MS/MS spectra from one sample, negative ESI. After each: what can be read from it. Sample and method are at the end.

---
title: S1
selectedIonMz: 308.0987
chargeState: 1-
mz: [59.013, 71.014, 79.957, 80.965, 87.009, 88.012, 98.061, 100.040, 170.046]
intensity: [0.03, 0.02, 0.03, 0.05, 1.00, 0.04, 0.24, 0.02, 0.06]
ion: ["C2H3O2-", null, null, null, "C3H3O3-", null, "C5H8NO-", "C4H6NO2-", "C7H8NO4-"]
Annotation: Level 2: N-acetylneuraminate | C11H19NO9 | [M-H]- | CC(=O)NC1C(O)CC(O)(C(=O)O)OC1C(O)C(O)CO The spectrum does not separate it from Aceneuramic acid (CC(=O)NC(C(O)CC(=O)C(=O)O)C(O)C(O)C(O)CO). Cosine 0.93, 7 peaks. Elutes at 13.3 min. Energy setting: 77.

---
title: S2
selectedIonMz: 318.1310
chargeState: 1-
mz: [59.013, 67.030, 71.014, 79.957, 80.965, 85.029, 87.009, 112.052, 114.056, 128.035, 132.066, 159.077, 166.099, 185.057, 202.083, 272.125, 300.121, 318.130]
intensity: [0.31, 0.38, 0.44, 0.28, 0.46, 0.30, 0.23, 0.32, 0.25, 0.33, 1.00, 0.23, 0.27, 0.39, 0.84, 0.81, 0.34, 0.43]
ion: ["C2H3O2-", "C3H3N2-", "C3H3O2-", null, null, "C4H5O2-", "C3H3O3-", "C4H6N3O-", "C5H8NO2-", "C5H6NO3-", "C5H10NO3-", "C6H11N2O3-", "C8H12N3O-", "C7H9N2O4-", "C7H12N3O4-", "C11H18N3O5-", null, "C12H20N3O7- (precursor)"]
Annotation: Best ion formula, uncertain: C12H20N3O7-. Confidence 0.65. Elutes at 13.4 min. Energy setting: 77.

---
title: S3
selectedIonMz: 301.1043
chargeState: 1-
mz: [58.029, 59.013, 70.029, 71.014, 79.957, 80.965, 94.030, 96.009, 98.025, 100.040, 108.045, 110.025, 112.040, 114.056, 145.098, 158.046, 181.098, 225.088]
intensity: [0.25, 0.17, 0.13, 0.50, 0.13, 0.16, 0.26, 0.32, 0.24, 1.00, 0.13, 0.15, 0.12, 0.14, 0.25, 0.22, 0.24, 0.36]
ion: ["C2H4NO-", "C2H3O2-", "C3H4NO-", "C3H3O2-", null, null, "C5H4NO-", "C4H2NO2-", "C4H4NO2-", "C4H6NO2-", "C6H6NO-", "C5H4NO2-", "C5H6NO2-", "C5H8NO2-", "C6H13N2O2-", "C6H8NO4-", "C9H13N2O2-", "C10H13N2O4-"]
Annotation: Formula only (level 4): ion C12H17N2O7-; adduct uncertain. Elutes at 13.4 min. Energy setting: 77.

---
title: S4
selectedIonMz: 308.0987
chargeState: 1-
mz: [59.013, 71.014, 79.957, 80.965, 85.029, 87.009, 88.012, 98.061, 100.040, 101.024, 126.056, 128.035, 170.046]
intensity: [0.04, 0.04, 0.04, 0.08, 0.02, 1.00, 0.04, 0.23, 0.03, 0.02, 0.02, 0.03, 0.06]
ion: ["C2H3O2-", null, null, null, null, "C3H3O3-", null, "C5H8NO-", "C4H6NO2-", null, "C6H8NO2-", null, "C7H8NO4-"]
Annotation: [M-H]- of N-acetylneuraminate (C11H19NO9); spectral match. CC(=O)NC1C(O)CC(O)(C(=O)O)OC1C(O)C(O)CO Alternative with the same formula: Aceneuramic acid (CC(=O)NC(C(O)CC(=O)C(=O)O)C(O)C(O)C(O)CO). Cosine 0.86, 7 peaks. Elutes at 13.6 min. Energy setting: 77.

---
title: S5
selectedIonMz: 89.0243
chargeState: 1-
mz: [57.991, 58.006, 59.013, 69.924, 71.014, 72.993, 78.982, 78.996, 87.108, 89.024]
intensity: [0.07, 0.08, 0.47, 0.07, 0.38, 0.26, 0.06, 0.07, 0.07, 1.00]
ion: [null, null, "C2H3O2-", null, "C3H3O2-", "C2HO3-", null, null, null, "C3H5O3- (precursor)"]
Annotation: Ion formula C3H5O3-; adduct and structure open. Likely class: Organooxygen compounds. Confidence 1.00. Elutes at 13.5 min. Energy setting: 77.

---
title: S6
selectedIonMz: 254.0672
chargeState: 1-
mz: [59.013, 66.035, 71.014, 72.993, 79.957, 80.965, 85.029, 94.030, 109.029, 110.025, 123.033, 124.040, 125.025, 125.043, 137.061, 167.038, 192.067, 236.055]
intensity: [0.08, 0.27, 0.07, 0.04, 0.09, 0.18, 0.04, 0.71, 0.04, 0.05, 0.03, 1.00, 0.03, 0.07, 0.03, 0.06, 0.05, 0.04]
ion: ["C2H3O2-", "C4H4N-", "C3H3O2-", "C2HO3-", null, null, null, "C5H4NO-", "C6H5O2-", "C5H4NO2-", null, "C6H6NO2-", null, null, null, null, "C10H10NO3-", null]
Annotation: Likely formula C11H13NO6 ([M-H]-, ion C11H12NO6-). Confidence 0.93. Elutes at 13.6 min. Energy setting: 77.
Candidates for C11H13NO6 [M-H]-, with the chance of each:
- 0.19 O=Cc1ccc(CO)n1C(CCC(=O)O)C(=O)O (in silico)
- 0.05 2-(3,4-dimethyl-2,5-dioxopyrrol-1-yl)pentanedioic acid, CC1=C(C)C(=O)N(C(CCC(=O)O)C(=O)O)C1=O
- 0.76 something else

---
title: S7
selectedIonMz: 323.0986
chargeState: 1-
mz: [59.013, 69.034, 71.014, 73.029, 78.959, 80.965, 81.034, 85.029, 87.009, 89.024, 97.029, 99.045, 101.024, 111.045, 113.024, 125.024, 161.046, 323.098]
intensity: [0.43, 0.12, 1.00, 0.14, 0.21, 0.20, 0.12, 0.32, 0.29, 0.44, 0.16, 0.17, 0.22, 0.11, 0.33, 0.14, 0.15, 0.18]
ion: ["C2H3O2-", "C4H5O-", "C3H3O2-", "C3H5O2-", null, null, "C5H5O-", "C4H5O2-", "C3H3O3-", "C3H5O3-", "C5H5O2-", "C5H7O2-", "C4H5O3-", "C6H7O2-", "C5H5O3-", "C6H5O3-", "C6H9O5-", "C12H19O10- (precursor)"]
Annotation: Likely formula C12H20O10 ([M-H]-, ion C12H19O10-). Likely class: Organooxygen compounds. Confidence 0.97. Elutes at 13.3 min. Energy setting: 77.

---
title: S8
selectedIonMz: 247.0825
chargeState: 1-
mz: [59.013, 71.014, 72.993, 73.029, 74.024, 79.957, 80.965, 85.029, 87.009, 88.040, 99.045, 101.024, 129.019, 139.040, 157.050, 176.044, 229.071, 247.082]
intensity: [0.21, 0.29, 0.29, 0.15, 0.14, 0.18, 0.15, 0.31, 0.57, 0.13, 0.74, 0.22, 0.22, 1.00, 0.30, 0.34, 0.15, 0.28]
ion: ["C2H3O2-", "C3H3O2-", "C2HO3-", "C3H5O2-", null, null, null, "C4H5O2-", "C3H3O3-", null, "C5H7O2-", "C4H5O3-", "C5H5O4-", "C7H7O3-", "C7H9O4-", null, "C10H13O6-", "C10H15O7- (precursor)"]
Annotation: Likely formula C10H16O7 ([M-H]-, ion C10H15O7-). Confidence 0.97. Elutes at 13.5 min. Energy setting: 77.

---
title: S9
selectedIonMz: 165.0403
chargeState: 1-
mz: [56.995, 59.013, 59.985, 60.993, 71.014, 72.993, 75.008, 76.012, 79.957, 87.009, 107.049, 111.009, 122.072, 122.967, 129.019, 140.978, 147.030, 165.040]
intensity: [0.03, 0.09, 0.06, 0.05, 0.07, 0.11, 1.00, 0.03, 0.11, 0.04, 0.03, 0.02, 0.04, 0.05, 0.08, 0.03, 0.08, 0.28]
ion: [null, "C2H3O2-", null, "CHO3-", "C3H3O2-", "C2HO3-", "C2H3O3-", null, null, null, null, null, null, null, "C5H5O4-", null, "C5H7O5-", "C5H9O6- (precursor)"]
Annotation: Ion formula C5H9O6-; adduct and structure open. Likely class: Organooxygen compounds. Confidence 1.00. Elutes at 13.3 min. Energy setting: 77.

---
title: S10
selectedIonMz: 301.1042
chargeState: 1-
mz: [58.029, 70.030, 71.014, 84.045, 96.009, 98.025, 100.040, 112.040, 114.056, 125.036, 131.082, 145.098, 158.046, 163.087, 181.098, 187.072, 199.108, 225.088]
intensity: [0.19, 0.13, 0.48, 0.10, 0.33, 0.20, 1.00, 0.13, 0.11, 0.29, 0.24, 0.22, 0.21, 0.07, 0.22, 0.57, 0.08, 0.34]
ion: ["C2H4NO-", "C3H4NO-", "C3H3O2-", "C4H6NO-", "C4H2NO2-", "C4H4NO2-", "C4H6NO2-", "C5H6NO2-", "C5H8NO2-", "C5H5N2O2-", "C5H11N2O2-", "C6H13N2O2-", "C6H8NO4-", "C9H11N2O-", "C9H13N2O2-", "C7H11N2O4-", "C9H15N2O3-", "C10H13N2O4-"]
Annotation: Best formula C12H18N2O7 as [M-H]-; not identified further. Elutes at 13.6 min. Energy setting: 77.

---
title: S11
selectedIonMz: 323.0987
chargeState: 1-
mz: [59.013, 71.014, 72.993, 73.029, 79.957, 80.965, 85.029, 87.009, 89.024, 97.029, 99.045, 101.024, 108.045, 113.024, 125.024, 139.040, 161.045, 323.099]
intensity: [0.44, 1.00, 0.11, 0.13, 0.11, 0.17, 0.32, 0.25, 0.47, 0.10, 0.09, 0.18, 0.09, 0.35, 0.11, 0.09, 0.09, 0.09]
ion: ["C2H3O2-", "C3H3O2-", "C2HO3-", "C3H5O2-", null, null, "C4H5O2-", "C3H3O3-", "C3H5O3-", "C5H5O2-", "C5H7O2-", "C4H5O3-", null, "C5H5O3-", "C6H5O3-", "C7H7O3-", "C6H9O5-", "C12H19O10- (precursor)"]
Annotation: Likely formula C12H20O10 ([M-H]-, ion C12H19O10-). Confidence 0.97. Elutes at 13.5 min. Energy setting: 77.

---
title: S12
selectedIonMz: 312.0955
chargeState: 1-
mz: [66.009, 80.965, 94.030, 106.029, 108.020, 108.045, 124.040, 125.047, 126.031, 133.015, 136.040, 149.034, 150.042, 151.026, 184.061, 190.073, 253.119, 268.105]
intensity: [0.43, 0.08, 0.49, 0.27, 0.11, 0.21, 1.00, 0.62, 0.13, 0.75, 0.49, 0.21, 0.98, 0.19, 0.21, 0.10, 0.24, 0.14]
ion: [null, null, "C5H4NO-", "C4H2N4-•", "C4H2N3O-", "C6H6NO-", "C6H6NO2-", "C4H5N4O-", "C4H4N3O2-", null, "C7H6NO2-", "C5H3N5O-•", "C5H4N5O-", "C5H3N4O2-", "C8H10NO4-", "C8H8N5O-", null, "C10H14N5O4-"]
Annotation: Likely formula C11H15N5O6 ([M-H]-, ion C11H14N5O6-). Confidence 0.97. Elutes at 13.5 min. Energy setting: 77.

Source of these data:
Study organism: Mus musculus
Mass spectrometer: Thermo Q Exactive Orbitrap
Sample: chromatography: HILIC; Merck SeQuant ZIC-pHILIC (150 x 2.1mm,5um); material: Feces
Study: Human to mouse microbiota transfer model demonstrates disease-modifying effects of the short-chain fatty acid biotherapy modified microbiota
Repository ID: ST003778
